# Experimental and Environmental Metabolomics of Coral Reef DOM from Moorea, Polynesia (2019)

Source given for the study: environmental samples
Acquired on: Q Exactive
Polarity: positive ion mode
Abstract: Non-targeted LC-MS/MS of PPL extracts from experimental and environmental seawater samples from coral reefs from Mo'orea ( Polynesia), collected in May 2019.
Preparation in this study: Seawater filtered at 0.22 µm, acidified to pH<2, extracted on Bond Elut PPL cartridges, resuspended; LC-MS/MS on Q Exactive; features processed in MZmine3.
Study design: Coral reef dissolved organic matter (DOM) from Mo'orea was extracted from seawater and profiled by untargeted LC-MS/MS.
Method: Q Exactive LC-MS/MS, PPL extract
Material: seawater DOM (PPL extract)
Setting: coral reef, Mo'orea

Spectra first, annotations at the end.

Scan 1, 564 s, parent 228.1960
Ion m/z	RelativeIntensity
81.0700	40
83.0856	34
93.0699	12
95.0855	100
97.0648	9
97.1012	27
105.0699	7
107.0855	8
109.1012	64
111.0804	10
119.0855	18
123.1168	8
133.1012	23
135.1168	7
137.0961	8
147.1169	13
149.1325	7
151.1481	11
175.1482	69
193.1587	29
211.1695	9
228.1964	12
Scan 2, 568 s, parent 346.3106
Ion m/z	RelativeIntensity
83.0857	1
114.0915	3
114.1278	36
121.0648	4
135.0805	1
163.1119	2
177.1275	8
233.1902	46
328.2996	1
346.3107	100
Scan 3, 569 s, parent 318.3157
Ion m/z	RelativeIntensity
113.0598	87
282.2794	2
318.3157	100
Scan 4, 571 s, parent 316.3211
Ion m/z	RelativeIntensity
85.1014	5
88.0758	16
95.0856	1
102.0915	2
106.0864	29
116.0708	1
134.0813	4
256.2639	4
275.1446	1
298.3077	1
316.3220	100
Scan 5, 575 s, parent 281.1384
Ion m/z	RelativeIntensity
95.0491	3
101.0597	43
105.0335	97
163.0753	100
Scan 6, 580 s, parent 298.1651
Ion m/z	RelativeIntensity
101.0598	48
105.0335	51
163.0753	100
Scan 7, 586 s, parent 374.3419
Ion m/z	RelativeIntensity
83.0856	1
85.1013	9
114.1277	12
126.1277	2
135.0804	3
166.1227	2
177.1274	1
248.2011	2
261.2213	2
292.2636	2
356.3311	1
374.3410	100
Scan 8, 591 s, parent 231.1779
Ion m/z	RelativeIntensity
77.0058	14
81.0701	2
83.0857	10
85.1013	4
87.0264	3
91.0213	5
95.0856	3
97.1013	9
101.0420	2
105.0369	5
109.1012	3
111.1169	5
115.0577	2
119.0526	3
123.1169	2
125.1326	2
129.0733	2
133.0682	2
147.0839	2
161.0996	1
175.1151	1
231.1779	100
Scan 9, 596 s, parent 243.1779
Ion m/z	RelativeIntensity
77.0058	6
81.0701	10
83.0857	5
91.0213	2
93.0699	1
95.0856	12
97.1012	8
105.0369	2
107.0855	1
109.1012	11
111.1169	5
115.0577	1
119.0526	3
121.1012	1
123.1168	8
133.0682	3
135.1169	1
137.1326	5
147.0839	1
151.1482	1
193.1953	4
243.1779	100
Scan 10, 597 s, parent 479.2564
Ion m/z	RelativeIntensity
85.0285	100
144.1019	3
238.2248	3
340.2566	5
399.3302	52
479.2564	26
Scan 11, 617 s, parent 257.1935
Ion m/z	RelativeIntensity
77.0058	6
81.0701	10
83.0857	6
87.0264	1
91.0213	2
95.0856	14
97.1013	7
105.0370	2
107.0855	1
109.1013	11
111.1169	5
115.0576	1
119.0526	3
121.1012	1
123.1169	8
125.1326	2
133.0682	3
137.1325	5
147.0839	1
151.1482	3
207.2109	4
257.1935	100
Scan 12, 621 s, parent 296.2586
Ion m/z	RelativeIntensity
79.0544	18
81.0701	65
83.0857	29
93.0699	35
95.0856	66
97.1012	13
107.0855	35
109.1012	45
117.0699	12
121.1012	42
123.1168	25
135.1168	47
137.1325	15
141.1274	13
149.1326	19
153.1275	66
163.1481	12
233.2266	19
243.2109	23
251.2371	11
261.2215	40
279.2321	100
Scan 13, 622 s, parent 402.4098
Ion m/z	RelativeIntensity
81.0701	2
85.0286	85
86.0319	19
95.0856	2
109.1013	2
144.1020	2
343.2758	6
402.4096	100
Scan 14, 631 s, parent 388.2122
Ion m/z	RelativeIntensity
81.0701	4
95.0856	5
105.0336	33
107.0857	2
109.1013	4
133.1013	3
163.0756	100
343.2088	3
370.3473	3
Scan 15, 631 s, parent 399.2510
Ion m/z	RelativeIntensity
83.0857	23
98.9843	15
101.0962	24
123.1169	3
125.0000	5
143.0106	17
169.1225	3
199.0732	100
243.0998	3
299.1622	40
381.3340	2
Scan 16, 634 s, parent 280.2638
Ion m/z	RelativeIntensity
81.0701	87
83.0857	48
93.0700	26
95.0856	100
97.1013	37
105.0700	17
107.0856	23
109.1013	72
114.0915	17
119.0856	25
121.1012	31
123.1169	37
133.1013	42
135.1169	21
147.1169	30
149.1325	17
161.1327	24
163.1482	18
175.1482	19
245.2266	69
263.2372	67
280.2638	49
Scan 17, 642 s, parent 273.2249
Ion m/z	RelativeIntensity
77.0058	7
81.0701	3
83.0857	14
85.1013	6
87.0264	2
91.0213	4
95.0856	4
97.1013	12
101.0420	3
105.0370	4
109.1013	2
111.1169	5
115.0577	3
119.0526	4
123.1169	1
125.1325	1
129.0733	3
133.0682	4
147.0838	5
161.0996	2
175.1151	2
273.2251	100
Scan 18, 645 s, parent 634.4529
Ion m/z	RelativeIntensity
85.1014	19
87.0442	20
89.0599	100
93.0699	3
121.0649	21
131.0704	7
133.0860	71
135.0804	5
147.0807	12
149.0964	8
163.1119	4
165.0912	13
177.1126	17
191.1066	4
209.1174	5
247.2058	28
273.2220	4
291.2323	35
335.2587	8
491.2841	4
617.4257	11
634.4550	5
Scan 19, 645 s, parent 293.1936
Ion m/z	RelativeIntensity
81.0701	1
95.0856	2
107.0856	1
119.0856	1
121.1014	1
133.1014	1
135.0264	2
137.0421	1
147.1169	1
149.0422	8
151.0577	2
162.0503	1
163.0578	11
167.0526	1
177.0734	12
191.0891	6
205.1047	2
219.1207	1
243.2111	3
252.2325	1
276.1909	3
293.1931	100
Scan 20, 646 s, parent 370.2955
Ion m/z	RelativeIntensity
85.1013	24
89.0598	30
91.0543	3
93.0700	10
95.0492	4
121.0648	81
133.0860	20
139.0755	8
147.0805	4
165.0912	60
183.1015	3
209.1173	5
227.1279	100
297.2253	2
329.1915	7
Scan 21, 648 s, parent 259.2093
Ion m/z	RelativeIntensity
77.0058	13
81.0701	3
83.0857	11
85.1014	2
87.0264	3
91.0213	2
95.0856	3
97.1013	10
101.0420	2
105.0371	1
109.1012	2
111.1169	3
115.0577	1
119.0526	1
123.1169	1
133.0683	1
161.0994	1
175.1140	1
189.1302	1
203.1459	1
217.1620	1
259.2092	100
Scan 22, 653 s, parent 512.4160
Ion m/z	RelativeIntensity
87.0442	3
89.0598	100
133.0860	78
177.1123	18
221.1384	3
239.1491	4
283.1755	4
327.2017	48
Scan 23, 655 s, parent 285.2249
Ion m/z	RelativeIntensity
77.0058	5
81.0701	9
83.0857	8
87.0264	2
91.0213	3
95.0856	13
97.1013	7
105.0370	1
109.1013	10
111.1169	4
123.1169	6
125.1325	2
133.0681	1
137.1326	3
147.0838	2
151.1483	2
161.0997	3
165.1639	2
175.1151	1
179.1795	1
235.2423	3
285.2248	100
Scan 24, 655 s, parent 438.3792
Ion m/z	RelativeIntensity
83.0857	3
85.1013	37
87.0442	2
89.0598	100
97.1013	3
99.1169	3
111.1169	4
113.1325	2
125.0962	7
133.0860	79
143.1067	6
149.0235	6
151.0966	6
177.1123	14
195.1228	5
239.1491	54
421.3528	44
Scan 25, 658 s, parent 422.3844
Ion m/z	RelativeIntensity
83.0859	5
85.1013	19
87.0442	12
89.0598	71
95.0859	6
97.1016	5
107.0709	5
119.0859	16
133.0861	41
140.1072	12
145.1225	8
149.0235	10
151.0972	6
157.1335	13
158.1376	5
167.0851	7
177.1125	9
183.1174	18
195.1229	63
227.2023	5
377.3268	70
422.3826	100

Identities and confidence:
1 (228.1960): Composition C13H26NO2+; not identified further. Likely class: Fatty Acyls.
Annotated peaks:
- 228.1964 C13H26NO2+ (precursor)
- 211.1695 C13H23O2+ (loss of NH3)
- 193.1587 C13H21O+ (loss of H2O + NH3)
- 175.1482 C13H19+ (loss of 2 H2O + NH3)
- 151.1481 C11H19+ (loss of C2H7NO2)
- 149.1325 C11H17+ (loss of C2H9NO2)
- 147.1169 C11H15+ (loss of C2H11NO2)
- 135.1168 C10H15+ (loss of C3H11NO2)
- 123.1168 C9H15+
- 119.0855 C9H11+
- 111.0804 C7H11O+
- 109.1012 C8H13+
- 107.0855 C8H11+
- 105.0699 C8H9+
- 97.1012 C7H13+
- 97.0648 C6H9O+
- 95.0855 C7H11+
- 93.0699 C7H9+
- 83.0856 C6H11+
- 81.0700 C6H9+
2 (346.3106): Ion C23H40NO+, likely [M+H]+ of C23H39NO; structure open.
Annotated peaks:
- 346.3107 C23H40NO+ (precursor)
- 233.1902 C16H25O+
- 177.1275 C12H17O+
- 121.0648 C8H9O+
- 114.1278 C7H16N+
- 114.0915 C6H12NO+
3 (318.3157): No confident match or formula.
4 (316.3211): Composition C19H42NO2+; not identified further.
Annotated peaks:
- 316.3220 C19H42NO2+ (precursor)
- 256.2639 C16H34NO+ (loss of C3H8O)
- 85.1014 C6H13+
5 (281.1384): Ion C15H21O5+, likely [M+H]+ of C15H20O5; structure open. Likely class: Benzene and substituted derivatives.
Annotated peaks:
- 163.0753 C10H11O2+
- 105.0335 C7H5O+
- 101.0597 C5H9O2+
6 (298.1651): Ion C15H24NO5+, likely [M+NH4]+ of C15H20O5; structure open. Likely class: Benzene and substituted derivatives.
Annotated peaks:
- 163.0753 C10H11O2+
- 105.0335 C7H5O+
- 101.0598 C5H9O2+
7 (374.3419): Ion C25H44NO+, likely [M+H]+ of C25H43NO; structure open. Likely class: Benzene and substituted derivatives.
Annotated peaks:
- 374.3410 C25H44NO+ (precursor)
- 356.3311 C25H42N+ (loss of H2O)
- 292.2636 C19H34NO+ (loss of C6H10)
- 261.2213 C18H29O+
- 248.2011 C16H26NO+
- 177.1274 C12H17O+
- 166.1227 C10H16NO+
- 135.0804 C9H11O+
- 126.1277 C8H16N+
- 114.1277 C7H16N+
- 85.1013 C6H13+
- 83.0856 C6H11+
8 (231.1779): Ion C13H27OS+, likely [M+H]+ of C13H26OS; structure open.
Annotated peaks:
- 231.1779 C13H27OS+ (precursor)
- 175.1151 C9H19OS+ (loss of C4H8)
- 161.0996 C8H17OS+ (loss of C5H10)
- 147.0839 C7H15OS+ (loss of C6H12)
- 133.0682 C6H13OS+ (loss of C7H14)
- 129.0733 C7H13S+
- 125.1326 C9H17+
- 123.1169 C9H15+
- 119.0526 C5H11OS+
- 115.0577 C6H11S+
- 111.1169 C8H15+
- 109.1012 C8H13+
- 105.0369 C4H9OS+
- 101.0420 C5H9S+
- 97.1013 C7H13+
- 95.0856 C7H11+
- 91.0213 C3H7OS+
- 87.0264 C4H7S+
- 85.1013 C6H13+
- 83.0857 C6H11+
- 81.0701 C6H9+
- 77.0058 C2H5OS+
9 (243.1779): Composition C14H27OS+; not identified further.
Annotated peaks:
- 243.1779 C14H27OS+ (precursor)
- 193.1953 C14H25+ (loss of H2OS)
- 151.1482 C11H19+ (loss of C3H8OS)
- 147.0839 C7H15OS+ (loss of C7H12)
- 137.1326 C10H17+
- 135.1169 C10H15+
- 133.0682 C6H13OS+
- 123.1168 C9H15+
- 121.1012 C9H13+
- 119.0526 C5H11OS+
- 115.0577 C6H11S+
- 111.1169 C8H15+
- 109.1012 C8H13+
- 107.0855 C8H11+
- 105.0369 C4H9OS+
- 97.1012 C7H13+
- 95.0856 C7H11+
- 93.0699 C7H9+
- 91.0213 C3H7OS+
- 83.0857 C6H11+
- 81.0701 C6H9+
- 77.0058 C2H5OS+
10 (479.2564): Unknown.
11 (257.1935): Composition C15H29OS+; not identified further.
Annotated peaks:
- 257.1935 C15H29OS+ (precursor)
- 207.2109 C15H27+ (loss of H2OS)
- 151.1482 C11H19+
- 147.0839 C7H15OS+
- 137.1325 C10H17+
- 133.0682 C6H13OS+
- 125.1326 C9H17+
- 123.1169 C9H15+
- 121.1012 C9H13+
- 119.0526 C5H11OS+
- 115.0576 C6H11S+
- 111.1169 C8H15+
- 109.1013 C8H13+
- 107.0855 C8H11+
- 105.0370 C4H9OS+
- 97.1013 C7H13+
- 95.0856 C7H11+
- 91.0213 C3H7OS+
- 87.0264 C4H7S+
- 83.0857 C6H11+
- 81.0701 C6H9+
- 77.0058 C2H5OS+
12 (296.2586): Composition C18H34NO2+; not identified further.
Annotated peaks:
- 279.2321 C18H31O2+ (loss of NH3)
- 261.2215 C18H29O+ (loss of H2O + NH3)
- 251.2371 C17H31O+ (loss of CH3NO)
- 243.2109 C18H27+ (loss of 2 H2O + NH3)
- 233.2266 C17H29+ (loss of CH5NO2)
- 163.1481 C12H19+
- 153.1275 C10H17O+
- 149.1326 C11H17+
- 141.1274 C9H17O+
- 137.1325 C10H17+
- 135.1168 C10H15+
- 123.1168 C9H15+
- 121.1012 C9H13+
- 117.0699 C9H9+
- 109.1012 C8H13+
- 107.0855 C8H11+
- 97.1012 C7H13+
- 95.0856 C7H11+
- 93.0699 C7H9+
- 83.0857 C6H11+
- 81.0701 C6H9+
- 79.0544 C6H7+
13 (402.4098): No annotation.
14 (388.2122): Composition C22H30NO5+; not identified further.
Annotated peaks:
- 163.0756 C10H11O2+
- 109.1013 C8H13+
- 105.0336 C7H5O+
- 95.0856 C7H11+
15 (399.2510): Level 2: Tri(butoxyethyl)phosphate | C18H39O7P | [M+H]+ | C(COCCCC)OP(=O)(OCCOCCCC)OCCOCCCC. Class: Organic phosphoric acids and derivatives.
Annotated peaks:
- 299.1622 C12H28O6P+ from *OP(=O)(OCCOCCCC)OCCOCCCC
- 243.0998 C8H20O6P+
- 199.0732 C6H16O5P+
- 143.0106 C2H8O5P+
- 125.0000 C2H6O4P+
- 101.0962 C6H13O+ from *CCOCCCC
- 98.9843 H4O4P+
- 83.0857 C6H11+
16 (280.2638): Composition C18H34NO+; not identified further. Likely class: Fatty Acyls.
Annotated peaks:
- 280.2638 C18H34NO+ (precursor)
- 263.2372 C18H31O+ (loss of NH3)
- 245.2266 C18H29+ (loss of H2O + NH3)
- 163.1482 C12H19+
- 149.1325 C11H17+
- 147.1169 C11H15+
- 135.1169 C10H15+
- 123.1169 C9H15+
- 121.1012 C9H13+
- 119.0856 C9H11+
- 114.0915 C6H12NO+
- 109.1013 C8H13+
- 107.0856 C8H11+
- 105.0700 C8H9+
- 97.1013 C7H13+
- 95.0856 C7H11+
- 93.0700 C7H9+
- 83.0857 C6H11+
- 81.0701 C6H9+
17 (273.2249): Ion C16H33OS+, likely [M+H]+ of C16H32OS; structure open.
Annotated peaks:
- 273.2251 C16H33OS+ (precursor)
- 175.1151 C9H19OS+ (loss of C7H14)
- 161.0996 C8H17OS+
- 147.0838 C7H15OS+
- 133.0682 C6H13OS+
- 129.0733 C7H13S+
- 125.1325 C9H17+
- 123.1169 C9H15+
- 119.0526 C5H11OS+
- 115.0577 C6H11S+
- 111.1169 C8H15+
- 109.1013 C8H13+
- 105.0370 C4H9OS+
- 101.0420 C5H9S+
- 97.1013 C7H13+
- 95.0856 C7H11+
- 91.0213 C3H7OS+
- 87.0264 C4H7S+
- 85.1013 C6H13+
- 83.0857 C6H11+
- 81.0701 C6H9+
- 77.0058 C2H5OS+
18 (634.4529): Putatively Nonoxynol-9 (C33H60O10, [M+NH4]+): CCCCCCCCCc1ccc(OCCOCCOCCOCCOCCOCCOCCOCCOCCO)cc1. Class: Phenol ethers.
Annotated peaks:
- 634.4550 C33H64NO10+ (precursor)
- 617.4257 C33H61O10+ (loss of NH3)
- 335.2587 C21H35O3+ from *CCOCCOCCOc1ccc(CCCCCCCCC)cc1
- 291.2323 C19H31O2+ from *CCOCCOc1ccc(CCCCCCCCC)cc1
- 273.2220 C19H29O+
- 247.2058 C17H27O+ from *CCOc1ccc(CCCCCCCCC)cc1
- 209.1174 C12H17O3+
- 191.1066 C12H15O2+
- 177.1126 C8H17O4+ from *CCOCCOCCOCCO
- 165.0912 C10H13O2+
- 163.1119 C11H15O+
- 149.0964 C10H13O+
- 147.0807 C10H11O+
- 135.0804 C9H11O+
- 131.0704 C6H11O3+
- 121.0649 C8H9O+
- 93.0699 C7H9+
- 89.0599 C4H9O2+ from *CCOCCO
- 87.0442 C4H7O2+
- 85.1014 C6H13+ from *CCCCCC
19 (293.1936): Composition C18H29OS+; not identified further.
Annotated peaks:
- 293.1931 C18H29OS+ (precursor)
- 276.1909 C18H28S+•
- 243.2111 C18H27+ (loss of H2OS)
- 219.1207 C14H19S+ (loss of C4H10O)
- 205.1047 C13H17S+ (loss of C5H12O)
- 191.0891 C12H15S+
- 177.0734 C11H13S+
- 167.0526 C9H11OS+
- 163.0578 C10H11S+
- 151.0577 C9H11S+
- 149.0422 C9H9S+
- 147.1169 C11H15+
- 137.0421 C8H9S+
- 135.0264 C8H7S+
- 121.1014 C9H13+
- 119.0856 C9H11+
- 107.0856 C8H11+
- 95.0856 C7H11+
- 81.0701 C6H9+
20 (370.2955): Ion C21H40NO4+, likely [M+NH4]+ of C21H36O4; structure open. Likely class: Phenol ethers.
Annotated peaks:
- 227.1279 C12H19O4+
- 165.0912 C10H13O2+
- 147.0805 C10H11O+
- 139.0755 C8H11O2+
- 121.0648 C8H9O+
- 95.0492 C6H7O+
- 93.0700 C7H9+
- 85.1013 C6H13+
Candidates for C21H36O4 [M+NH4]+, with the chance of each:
- CCCCCCC(C)(C)c1ccc(OCCOCCOCCO)cc1: 29%
- not listed: 71%
21 (259.2093): Ion C15H31OS+, likely [M+H]+ of C15H30OS; structure open.
Annotated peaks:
- 259.2092 C15H31OS+ (precursor)
- 217.1620 C12H25OS+ (loss of C3H6)
- 203.1459 C11H23OS+ (loss of C4H8)
- 189.1302 C10H21OS+ (loss of C5H10)
- 161.0994 C8H17OS+ (loss of C7H14)
- 133.0683 C6H13OS+
- 123.1169 C9H15+
- 119.0526 C5H11OS+
- 115.0577 C6H11S+
- 111.1169 C8H15+
- 109.1012 C8H13+
- 105.0371 C4H9OS+
- 101.0420 C5H9S+
- 97.1013 C7H13+
- 95.0856 C7H11+
- 91.0213 C3H7OS+
- 87.0264 C4H7S+
- 85.1014 C6H13+
- 83.0857 C6H11+
- 81.0701 C6H9+
- 77.0058 C2H5OS+
22 (512.4160): Ion C26H58NO8+, likely [M+NH4]+ of C26H54O8; structure open. Likely class: Organooxygen compounds.
Annotated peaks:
- 327.2017 C14H31O8+
- 283.1755 C12H27O7+
- 239.1491 C10H23O6+
- 177.1123 C8H17O4+
- 89.0598 C4H9O2+
Candidates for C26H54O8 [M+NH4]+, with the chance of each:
- Dodecylheptaglycol, CCCCCCCCCCCCOCCOCCOCCOCCOCCOCCOCCO: 30%
- CCCCCCCCCCC(C)OCCOCCOCCOCCOCCOCCOCCO (in silico): 5%
- not listed: 65%
23 (285.2249): Ion C17H33OS+, likely [M+H]+ of C17H32OS; structure open.
Annotated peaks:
- 285.2248 C17H33OS+ (precursor)
- 235.2423 C17H31+ (loss of H2OS)
- 179.1795 C13H23+
- 175.1151 C9H19OS+
- 165.1639 C12H21+
- 161.0997 C8H17OS+
- 151.1483 C11H19+
- 147.0838 C7H15OS+
- 137.1326 C10H17+
- 133.0681 C6H13OS+
- 125.1325 C9H17+
- 123.1169 C9H15+
- 111.1169 C8H15+
- 109.1013 C8H13+
- 105.0370 C4H9OS+
- 97.1013 C7H13+
- 95.0856 C7H11+
- 91.0213 C3H7OS+
- 87.0264 C4H7S+
- 83.0857 C6H11+
- 81.0701 C6H9+
- 77.0058 C2H5OS+
24 (438.3792): Ion C23H52NO6+, likely [M+NH4]+ of C23H48O6; structure open. Likely class: Organooxygen compounds.
Annotated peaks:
- 421.3528 C23H49O6+ (loss of NH3)
- 239.1491 C10H23O6+
- 195.1228 C8H19O5+
- 151.0966 C6H15O4+
- 143.1067 C8H15O2+
- 125.0962 C8H13O+
- 85.1013 C6H13+
Candidates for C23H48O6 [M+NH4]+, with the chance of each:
- 2-[2-[2-[2-(2-tridecoxyethoxy)ethoxy]ethoxy]ethoxy]ethanol, CCCCCCCCCCCCCOCCOCCOCCOCCOCCO: 30%
- not listed: 70%
25 (422.3844): Ion C23H52NO5+, likely [M+NH4]+ of C23H48O5; structure open.
Annotated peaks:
- 422.3826 C23H52NO5+ (precursor)
- 377.3268 C21H45O5+ (loss of C2H7N)
- 195.1229 C8H19O5+
- 151.0972 C6H15O4+
- 145.1225 C8H17O2+
- 119.0859 C9H11+
- 107.0709 C4H11O3+
- 97.1016 C7H13+
- 95.0859 C7H11+
- 87.0442 C4H7O2+
- 85.1013 C6H13+
- 83.0859 C6H11+
Candidates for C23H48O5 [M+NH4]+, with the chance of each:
- 2-[2-[2-(2-pentadecoxyethoxy)ethoxy]ethoxy]ethanol, CCCCCCCCCCCCCCCOCCOCCOCCOCCO: 45%
- CCCCCCCCCCCC(C)CCOCCOCCOCCOCCO (in silico): 3%
- not listed: 52%
